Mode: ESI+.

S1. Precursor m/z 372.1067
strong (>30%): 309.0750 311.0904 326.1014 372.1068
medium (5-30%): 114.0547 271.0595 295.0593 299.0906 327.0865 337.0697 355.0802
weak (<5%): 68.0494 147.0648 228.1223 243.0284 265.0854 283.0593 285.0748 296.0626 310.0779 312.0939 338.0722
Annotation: Composition C19H18NO7+; not identified further. RT = 214 s.
Annotated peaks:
68.0494 C4H6N+
114.0547 C5H8NO2+
147.0648 C6H11O4+
243.0284 C13H7O5+
265.0854 C17H13O3+
271.0595 C15H11O5+
283.0593 C16H11O5+ (C3H7NO2 lost)
285.0748 C16H13O5+ (C3H5NO2 lost)
295.0593 C17H11O5+ (C2H7NO2 lost)
299.0906 C17H15O5+ (C2H3NO2 lost)
309.0750 C18H13O5+ (CH5NO2 lost)
311.0904 C18H15O5+ (CH3NO2 lost)
326.1014 C18H16NO5+ (CH2O2 lost)
327.0865 C18H15O6+ (CH3NO lost)
337.0697 C19H13O6+ (H2O + NH3 lost)
355.0802 C19H15O7+ (NH3 lost)
372.1068 precursor

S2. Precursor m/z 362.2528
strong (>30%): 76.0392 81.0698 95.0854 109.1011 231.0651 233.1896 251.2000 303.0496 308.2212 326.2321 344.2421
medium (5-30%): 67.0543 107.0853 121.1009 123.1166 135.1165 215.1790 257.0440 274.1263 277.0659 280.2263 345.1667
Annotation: Likely formula C18H35NO6 ([M+H]+, ion C18H36NO6+). RT = 215 s.
Ranked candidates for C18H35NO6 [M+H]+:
O=C(O)CNC(=O)CCCCCCCC(O)C(O)CCCCCCO (in silico) (0.16)
none of these (0.84)
Annotated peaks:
67.0543 C5H7+
76.0392 C2H6NO2+
81.0698 C6H9+
95.0854 C7H11+
107.0853 C8H11+
109.1011 C8H13+
123.1166 C9H15+
135.1165 C10H15+
215.1790 C16H23+
233.1896 C16H25O+
251.2000 C16H27O2+
280.2263 C17H30NO2+ (CH6O4 lost)
308.2212 C18H30NO3+ (3 H2O lost)
326.2321 C18H32NO4+ (2 H2O lost)
344.2421 C18H34NO5+ (H2O lost)

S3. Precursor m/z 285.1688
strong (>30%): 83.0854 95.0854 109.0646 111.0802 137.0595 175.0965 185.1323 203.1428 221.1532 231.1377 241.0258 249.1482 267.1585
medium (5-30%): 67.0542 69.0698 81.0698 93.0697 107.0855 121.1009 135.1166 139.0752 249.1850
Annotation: Composition C15H25O5+; not identified further. RT = 215 s.
Annotated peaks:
67.0542 C5H7+
69.0698 C5H9+
81.0698 C6H9+
83.0854 C6H11+
93.0697 C7H9+
95.0854 C7H11+
107.0855 C8H11+
109.0646 C7H9O+
111.0802 C7H11O+
135.1166 C10H15+
137.0595 C8H9O2+
139.0752 C8H11O2+
175.0965 C8H15O4+
185.1323 C14H17+
203.1428 C14H19O+ (CH6O4 lost)
221.1532 C14H21O2+ (CH2O2 + H2O lost)
231.1377 C15H19O2+ (3 H2O lost)
249.1482 C15H21O3+ (2 H2O lost)
267.1585 C15H23O4+ (H2O lost)

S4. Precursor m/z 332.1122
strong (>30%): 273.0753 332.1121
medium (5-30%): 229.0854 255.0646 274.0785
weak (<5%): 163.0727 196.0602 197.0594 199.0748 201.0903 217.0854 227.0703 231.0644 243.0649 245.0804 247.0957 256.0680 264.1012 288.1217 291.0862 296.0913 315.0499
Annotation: Best ion formula, uncertain: C17H18NO6+. RT = 216 s.
Annotated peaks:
199.0748 C13H11O2+
227.0703 C14H11O3+
229.0854 C14H13O3+
245.0804 C14H13O4+ (C3H5NO2 lost)
247.0957 C14H15O4+ (C3H3NO2 lost)
255.0646 C15H11O4+ (C2H7NO2 lost)
273.0753 C15H13O5+ (C2H5NO lost)
332.1121 precursor

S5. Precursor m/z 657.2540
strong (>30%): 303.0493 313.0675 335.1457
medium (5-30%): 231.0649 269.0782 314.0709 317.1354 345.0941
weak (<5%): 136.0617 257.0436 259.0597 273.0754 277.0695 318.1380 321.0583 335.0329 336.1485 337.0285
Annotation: Unknown. RT = 217 s

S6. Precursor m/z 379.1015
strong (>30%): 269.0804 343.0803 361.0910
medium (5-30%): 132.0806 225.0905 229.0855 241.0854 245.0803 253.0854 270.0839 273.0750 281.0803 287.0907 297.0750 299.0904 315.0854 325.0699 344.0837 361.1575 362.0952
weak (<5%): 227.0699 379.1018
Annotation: Likely formula C18H18O9 ([M+H]+, ion C18H19O9+). RT = 220 s.
Ranked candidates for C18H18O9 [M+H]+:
Alternatain C, COc1cc(O)c2c(c1)C1=CC3OC(O)(C(=O)O)CC3(O)CC1(C)OC2=O (0.38)
none of these (0.62)
Annotated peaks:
225.0905 C15H13O2+
227.0699 C14H11O3+
229.0855 C14H13O3+
241.0854 C15H13O3+
245.0803 C14H13O4+
253.0854 C16H13O3+
269.0804 C16H13O4+
273.0750 C15H13O5+
281.0803 C17H13O4+ (CH6O5 lost)
287.0907 C16H15O5+ (C2H4O4 lost)
297.0750 C17H13O5+ (CH6O4 lost)
299.0904 C17H15O5+ (CH4O4 lost)
315.0854 C17H15O6+ (CH2O2 + H2O lost)
325.0699 C18H13O6+ (3 H2O lost)
343.0803 C18H15O7+ (2 H2O lost)
361.0910 C18H17O8+ (H2O lost)
379.1018 precursor

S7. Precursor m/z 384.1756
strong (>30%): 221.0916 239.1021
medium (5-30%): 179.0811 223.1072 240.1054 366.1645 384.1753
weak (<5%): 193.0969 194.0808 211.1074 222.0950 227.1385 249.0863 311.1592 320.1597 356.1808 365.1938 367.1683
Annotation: Likely formula C17H25N3O7 ([M+H]+, ion C17H26N3O7+). Likely class: Carboxylic acids and derivatives. RT = 222 s.
Annotated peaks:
179.0811 C9H11N2O2+
211.1074 C10H15N2O3+
221.0916 C11H13N2O3+
223.1072 C11H15N2O3+
239.1021 C11H15N2O4+
320.1597 C16H22N3O4+ (CH2O2 + H2O lost)
366.1645 C17H24N3O6+ (H2O lost)
384.1753 precursor

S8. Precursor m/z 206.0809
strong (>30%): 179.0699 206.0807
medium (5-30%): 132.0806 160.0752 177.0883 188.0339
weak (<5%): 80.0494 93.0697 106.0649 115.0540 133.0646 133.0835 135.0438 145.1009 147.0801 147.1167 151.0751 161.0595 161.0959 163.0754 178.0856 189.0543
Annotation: Composition C11H12NO3+; not identified further. RT = 229 s.
Annotated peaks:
106.0649 C7H8N+
132.0806 C9H10N+ (C2H2O3 lost)
133.0646 C9H9O+ (C2H3NO2 lost)
151.0751 C9H11O2+ (C2HNO lost)
160.0752 C10H10NO+ (CH2O2 lost)
178.0856 C10H12NO2+ (CO lost)
179.0699 C10H11O3+ (HCN lost)
206.0807 precursor

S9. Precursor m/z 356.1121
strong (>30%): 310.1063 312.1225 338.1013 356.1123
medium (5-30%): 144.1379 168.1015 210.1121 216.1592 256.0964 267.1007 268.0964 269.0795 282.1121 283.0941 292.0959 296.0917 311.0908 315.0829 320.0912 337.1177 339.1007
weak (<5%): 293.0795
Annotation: Likely formula C19H17NO6 ([M+H]+, ion C19H18NO6+). RT = 230 s.
Ranked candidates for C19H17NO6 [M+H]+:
Cc1cc(O)c2oc(=O)c(=N)c(O)c3c2c1C1=C(C3=O)C(C)(C)C(C)O1 (0.32)
none of these (0.68)
Annotated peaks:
256.0964 C15H14NO3+
267.1007 C17H15O3+ (C2H3NO3 lost)
268.0964 C16H14NO3+ (C3H4O3 lost)
269.0795 C16H13O4+ (C3H5NO2 lost)
282.1121 C17H16NO3+ (C2H2O3 lost)
292.0959 C18H14NO3+ (CH2O2 + H2O lost)
293.0795 C18H13O4+ (CH5NO2 lost)
296.0917 C17H14NO4+ (C2H4O2 lost)
310.1063 C18H16NO4+ (CH2O2 lost)
311.0908 C18H15O5+ (CH3NO lost)
312.1225 C18H18NO4+ (CO2 lost)
320.0912 C19H14NO4+ (2 H2O lost)
338.1013 C19H16NO5+ (H2O lost)
356.1123 precursor

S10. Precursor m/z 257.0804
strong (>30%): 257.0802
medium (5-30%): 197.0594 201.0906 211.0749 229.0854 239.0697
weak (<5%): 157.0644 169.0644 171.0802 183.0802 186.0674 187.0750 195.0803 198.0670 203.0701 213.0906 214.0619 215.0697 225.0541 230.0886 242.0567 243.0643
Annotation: Level 3: related to the [M+H-H2O]+ ion of Altenuene, COc1cc(O)c2c(c1)C1=CC(O)C(O)CC1(C)OC2=O, with -H2O (-18.0106 Da). 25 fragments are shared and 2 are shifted. Ion formula C15H13O4+. The formula is firmer than the structure. RT = 231 s.
Annotated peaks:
157.0644 C11H9O+
169.0644 C12H9O+ (C3H4O3 lost)
171.0802 C12H11O+ (C3H2O3 lost)
183.0802 C13H11O+ (C2H2O3 lost)
187.0750 C12H11O2+ (C3H2O2 lost)
195.0803 C14H11O+ (CH2O3 lost)
197.0594 C13H9O2+ (C2H4O2 lost)
198.0670 C13H10O2+•
201.0906 C13H13O2+ (C2O2 lost)
211.0749 C14H11O2+ (CH2O2 lost)
213.0906 C14H13O2+ (CO2 lost)
214.0619 C13H10O3+•
215.0697 C13H11O3+ (C2H2O lost)
225.0541 C14H9O3+ (CH4O lost)
229.0854 C14H13O3+ (CO lost)
239.0697 C15H11O3+ (H2O lost)
242.0567 C14H10O4+•
257.0802 precursor

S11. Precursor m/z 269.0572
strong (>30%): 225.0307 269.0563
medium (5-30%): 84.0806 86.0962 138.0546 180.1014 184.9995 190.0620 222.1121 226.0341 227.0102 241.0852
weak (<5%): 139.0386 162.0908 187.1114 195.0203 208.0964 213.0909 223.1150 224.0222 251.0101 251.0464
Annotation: Likely formula C13H13ClO4 ([M+H]+, ion C13H14ClO4+). RT = 233 s.
Annotated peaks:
184.9995 C8H6ClO3+ (C5H8O lost)
195.0203 C10H8ClO2+ (C3H6O2 lost)
225.0307 C11H10ClO3+ (C2H4O lost)
227.0102 C10H8ClO4+ (C3H6 lost)
251.0464 C13H12ClO3+ (H2O lost)
269.0563 precursor

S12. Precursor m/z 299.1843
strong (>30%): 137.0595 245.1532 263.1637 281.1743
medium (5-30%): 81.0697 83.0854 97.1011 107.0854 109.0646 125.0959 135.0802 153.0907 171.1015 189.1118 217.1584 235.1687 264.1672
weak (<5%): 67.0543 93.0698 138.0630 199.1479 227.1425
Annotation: Composition C16H27O5+; not identified further. RT = 235 s.
Annotated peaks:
67.0543 C5H7+
81.0697 C6H9+
83.0854 C6H11+
93.0698 C7H9+
97.1011 C7H13+
107.0854 C8H11+
109.0646 C7H9O+
125.0959 C8H13O+
135.0802 C9H11O+
137.0595 C8H9O2+
153.0907 C9H13O2+
171.1015 C9H15O3+
189.1118 C9H17O4+
199.1479 C15H19+
217.1584 C15H21O+ (CH6O4 lost)
227.1425 C16H19O+ (H8O4 lost)
235.1687 C15H23O2+ (CH2O2 + H2O lost)
245.1532 C16H21O2+ (3 H2O lost)
263.1637 C16H23O3+ (2 H2O lost)
281.1743 C16H25O4+ (H2O lost)

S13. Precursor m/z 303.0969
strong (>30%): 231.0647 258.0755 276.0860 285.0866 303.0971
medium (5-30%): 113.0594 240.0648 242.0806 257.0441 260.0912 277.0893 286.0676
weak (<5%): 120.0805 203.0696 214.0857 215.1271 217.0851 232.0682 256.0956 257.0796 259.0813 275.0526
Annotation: Best ion formula, uncertain: C15H15N2O5+. RT = 235 s.
Annotated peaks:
113.0594 C6H9O2+
231.0647 C13H11O4+ (C2H4N2O lost)
240.0648 C14H10NO3+ (CH5NO2 lost)
242.0806 C14H12NO3+ (CH3NO2 lost)
257.0441 C14H9O5+ (CH6N2 lost)
258.0755 C14H12NO4+ (CH3NO lost)
260.0912 C14H14NO4+ (HNCO lost)
276.0860 C14H14NO5+ (HCN lost)
285.0866 C15H13N2O4+ (H2O lost)
303.0971 precursor

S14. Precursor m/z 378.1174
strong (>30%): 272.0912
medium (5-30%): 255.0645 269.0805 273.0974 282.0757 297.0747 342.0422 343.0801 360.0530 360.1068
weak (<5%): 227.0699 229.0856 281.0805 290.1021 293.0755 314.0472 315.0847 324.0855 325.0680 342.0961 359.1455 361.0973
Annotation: Composition C18H20NO8+; not identified further. RT = 238 s.
Annotated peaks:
255.0645 C15H11O4+
269.0805 C16H13O4+
272.0912 C15H14NO4+
282.0757 C16H12NO4+ (C2H8O4 lost)
297.0747 C17H13O5+ (CH7NO3 lost)
343.0801 C18H15O7+ (H2O + NH3 lost)
360.1068 C18H18NO7+ (H2O lost)

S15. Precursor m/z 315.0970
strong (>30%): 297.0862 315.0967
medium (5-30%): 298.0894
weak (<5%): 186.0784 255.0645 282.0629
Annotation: Best ion formula, uncertain: C16H15N2O5+. RT = 238 s.
Annotated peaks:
297.0862 C16H13N2O4+ (H2O lost)
315.0967 precursor

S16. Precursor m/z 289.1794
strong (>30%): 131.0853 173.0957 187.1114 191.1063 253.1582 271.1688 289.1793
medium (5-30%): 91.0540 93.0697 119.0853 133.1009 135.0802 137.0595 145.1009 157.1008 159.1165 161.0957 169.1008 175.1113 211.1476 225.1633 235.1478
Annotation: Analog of Canrenoic acid (CC12CCC(=O)C=C1C=CC1C2CCC2(C)C1CCC2(O)CCC(=O)O); mass difference -70.0419, -C4H6O. 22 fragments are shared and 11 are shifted. Likely C18H24O3, observed as [M+H]+. The scaffold is a hypothesis. RT = 240 s.
Annotated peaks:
91.0540 C7H7+
93.0697 C7H9+
119.0853 C9H11+
133.1009 C10H13+
135.0802 C9H11O+
145.1009 C11H13+
157.1008 C12H13+
159.1165 C12H15+
161.0957 C11H13O+
169.1008 C13H13+
173.0957 C12H13O+
175.1113 C12H15O+
187.1114 C13H15O+
211.1476 C16H19+ (C2H6O3 lost)
225.1633 C17H21+ (CH2O2 + H2O lost)
235.1478 C18H19+ (3 H2O lost)
253.1582 C18H21O+ (2 H2O lost)
271.1688 C18H23O2+ (H2O lost)
289.1793 precursor

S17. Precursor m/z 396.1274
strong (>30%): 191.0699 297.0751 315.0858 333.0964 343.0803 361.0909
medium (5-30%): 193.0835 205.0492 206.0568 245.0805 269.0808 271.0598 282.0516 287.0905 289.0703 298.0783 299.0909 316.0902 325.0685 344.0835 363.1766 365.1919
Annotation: Likely formula C18H18O9 ([M+NH4]+, ion C18H22NO9+). RT = 242 s.
Annotated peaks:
191.0699 C11H11O3+
205.0492 C11H9O4+
206.0568 C11H10O4+•
245.0805 C14H13O4+
269.0808 C16H13O4+
271.0598 C15H11O5+
282.0516 C16H10O5+•
287.0905 C16H15O5+
289.0703 C15H13O6+
297.0751 C17H13O5+ (CH9NO4 lost)
299.0909 C17H15O5+ (CH7NO4 lost)
315.0858 C17H15O6+ (CH7NO3 lost)
333.0964 C17H17O7+ (CH5NO2 lost)
343.0803 C18H15O7+ (2 H2O + NH3 lost)
361.0909 C18H17O8+ (H2O + NH3 lost)

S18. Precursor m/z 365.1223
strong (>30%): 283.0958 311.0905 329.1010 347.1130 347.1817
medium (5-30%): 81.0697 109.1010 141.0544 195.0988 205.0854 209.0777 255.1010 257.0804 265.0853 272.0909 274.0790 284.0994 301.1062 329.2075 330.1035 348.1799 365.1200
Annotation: Likely formula C18H20O8 ([M+H]+, ion C18H21O8+). RT = 244 s.
Annotated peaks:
81.0697 C6H9+
109.1010 C8H13+
141.0544 C7H9O3+
205.0854 C12H13O3+
255.1010 C16H15O3+
257.0804 C15H13O4+
265.0853 C17H13O3+
283.0958 C17H15O4+ (CH6O4 lost)
301.1062 C17H17O5+ (CH2O2 + H2O lost)
311.0905 C18H15O5+ (3 H2O lost)
329.1010 C18H17O6+ (2 H2O lost)
347.1130 C18H19O7+ (H2O lost)
365.1200 precursor

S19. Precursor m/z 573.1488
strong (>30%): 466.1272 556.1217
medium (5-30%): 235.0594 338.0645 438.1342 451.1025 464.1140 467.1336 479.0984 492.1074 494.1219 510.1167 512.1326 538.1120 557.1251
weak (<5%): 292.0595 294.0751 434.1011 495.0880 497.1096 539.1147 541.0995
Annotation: Likely formula C30H21NO10 ([M+NH4]+, ion C30H25N2O10+). RT = 245 s.
Annotated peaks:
235.0594 C12H11O5+
294.0751 C17H12NO4+
338.0645 C18H12NO6+
438.1342 C27H20NO5+
451.1025 C24H19O9+
466.1272 C28H20NO6+
492.1074 C29H18NO7+ (CH7NO3 lost)
494.1219 C29H20NO7+ (CH5NO3 lost)
510.1167 C29H20NO8+ (CH5NO2 lost)
512.1326 C29H22NO8+ (CH3NO2 lost)
538.1120 C30H20NO9+ (H2O + NH3 lost)
556.1217 C30H22NO10+ (NH3 lost)

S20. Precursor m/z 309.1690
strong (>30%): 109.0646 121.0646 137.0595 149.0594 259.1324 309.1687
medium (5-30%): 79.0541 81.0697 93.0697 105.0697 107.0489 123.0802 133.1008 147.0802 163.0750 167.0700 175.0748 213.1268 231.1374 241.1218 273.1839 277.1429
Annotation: Composition C17H25O5+; not identified further. RT = 247 s.
Annotated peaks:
79.0541 C6H7+
81.0697 C6H9+
93.0697 C7H9+
105.0697 C8H9+
107.0489 C7H7O+
109.0646 C7H9O+
121.0646 C8H9O+
123.0802 C8H11O+
133.1008 C10H13+
137.0595 C8H9O2+
147.0802 C10H11O+
149.0594 C9H9O2+
163.0750 C10H11O2+
167.0700 C9H11O3+
175.0748 C11H11O2+
213.1268 C15H17O+ (C2H8O4 lost)
231.1374 C15H19O2+ (C2H6O3 lost)
241.1218 C16H17O2+ (CH8O3 lost)
259.1324 C16H19O3+ (CH6O2 lost)
277.1429 C16H21O4+ (CH4O lost)
309.1687 precursor

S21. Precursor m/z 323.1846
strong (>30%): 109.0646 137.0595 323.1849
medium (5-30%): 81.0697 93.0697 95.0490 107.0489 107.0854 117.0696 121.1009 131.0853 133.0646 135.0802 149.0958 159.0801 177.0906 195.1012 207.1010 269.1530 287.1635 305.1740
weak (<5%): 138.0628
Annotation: Composition C18H27O5+; not identified further. RT = 250 s.
Annotated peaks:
81.0697 C6H9+
93.0697 C7H9+
95.0490 C6H7O+
107.0489 C7H7O+
107.0854 C8H11+
109.0646 C7H9O+
117.0696 C9H9+
131.0853 C10H11+
133.0646 C9H9O+
135.0802 C9H11O+
137.0595 C8H9O2+
149.0958 C10H13O+
159.0801 C11H11O+
177.0906 C11H13O2+
195.1012 C11H15O3+
207.1010 C12H15O3+
269.1530 C18H21O2+ (3 H2O lost)
287.1635 C18H23O3+ (2 H2O lost)
305.1740 C18H25O4+ (H2O lost)
323.1849 precursor

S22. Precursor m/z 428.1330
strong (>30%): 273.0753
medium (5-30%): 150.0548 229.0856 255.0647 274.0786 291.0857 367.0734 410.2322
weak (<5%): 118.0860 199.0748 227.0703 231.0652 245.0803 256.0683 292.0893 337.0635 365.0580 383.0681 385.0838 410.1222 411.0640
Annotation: Composition C22H22NO8+; not identified further. RT = 252 s.
Annotated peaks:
150.0548 C8H8NO2+
229.0856 C14H13O3+
255.0647 C15H11O4+
273.0753 C15H13O5+
291.0857 C15H15O6+
410.1222 C22H20NO7+ (H2O lost)

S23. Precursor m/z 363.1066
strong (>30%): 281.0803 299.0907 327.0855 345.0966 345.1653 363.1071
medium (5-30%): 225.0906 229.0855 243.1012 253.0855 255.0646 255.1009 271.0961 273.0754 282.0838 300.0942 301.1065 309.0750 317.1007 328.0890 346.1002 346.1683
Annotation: Likely formula C18H18O8 ([M+H]+, ion C18H19O8+). RT = 253 s.
Annotated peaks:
225.0906 C15H13O2+
229.0855 C14H13O3+
243.1012 C15H15O3+
253.0855 C16H13O3+
255.0646 C15H11O4+
255.1009 C16H15O3+
271.0961 C16H15O4+ (C2H4O4 lost)
273.0754 C15H13O5+ (C3H6O3 lost)
281.0803 C17H13O4+ (CH6O4 lost)
299.0907 C17H15O5+ (CH2O2 + H2O lost)
301.1065 C17H17O5+ (CH2O3 lost)
309.0750 C18H13O5+ (3 H2O lost)
317.1007 C17H17O6+ (CH2O2 lost)
327.0855 C18H15O6+ (2 H2O lost)
345.0966 C18H17O7+ (H2O lost)
363.1071 precursor

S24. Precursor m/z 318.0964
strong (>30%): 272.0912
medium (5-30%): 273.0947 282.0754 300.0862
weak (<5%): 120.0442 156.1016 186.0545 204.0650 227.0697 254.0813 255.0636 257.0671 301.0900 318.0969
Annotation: Likely formula C16H15NO6 ([M+H]+, ion C16H16NO6+). RT = 254 s.
Annotated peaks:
204.0650 C11H10NO3+
272.0912 C15H14NO4+ (CH2O2 lost)
282.0754 C16H12NO4+ (2 H2O lost)
300.0862 C16H14NO5+ (H2O lost)
318.0969 precursor

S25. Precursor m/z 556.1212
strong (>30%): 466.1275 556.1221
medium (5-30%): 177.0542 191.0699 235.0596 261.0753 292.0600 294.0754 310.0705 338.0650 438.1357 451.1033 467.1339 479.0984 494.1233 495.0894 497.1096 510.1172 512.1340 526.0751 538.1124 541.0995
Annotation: Likely formula C30H21NO10 ([M+H]+, ion C30H22NO10+). RT = 257 s.
Annotated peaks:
177.0542 C10H9O3+
191.0699 C11H11O3+
235.0596 C12H11O5+
261.0753 C14H13O5+
292.0600 C17H10NO4+
294.0754 C17H12NO4+
310.0705 C17H12NO5+
338.0650 C18H12NO6+
451.1033 C27H17NO6+•
466.1275 C28H20NO6+ (C2H2O4 lost)
479.0984 C28H17NO7+•
494.1233 C29H20NO7+ (CH2O3 lost)
497.1096 C28H19NO8+•
510.1172 C29H20NO8+ (CH2O2 lost)
512.1340 C29H22NO8+ (CO2 lost)
526.0751 C28H16NO10+ (C2H6 lost)
538.1124 C30H20NO9+ (H2O lost)
541.0995 C29H19NO10+•
556.1221 precursor

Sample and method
Organism: Alternaria
Mass spectrometer: Q Exactive
Study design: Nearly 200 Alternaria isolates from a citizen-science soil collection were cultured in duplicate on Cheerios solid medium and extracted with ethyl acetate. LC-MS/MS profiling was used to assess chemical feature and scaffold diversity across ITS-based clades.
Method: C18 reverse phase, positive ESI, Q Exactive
Extract: ethyl acetate
Time: 3 weeks
Material: fungal culture extract
Data set: Chemical and Genetic Fungal Diversity
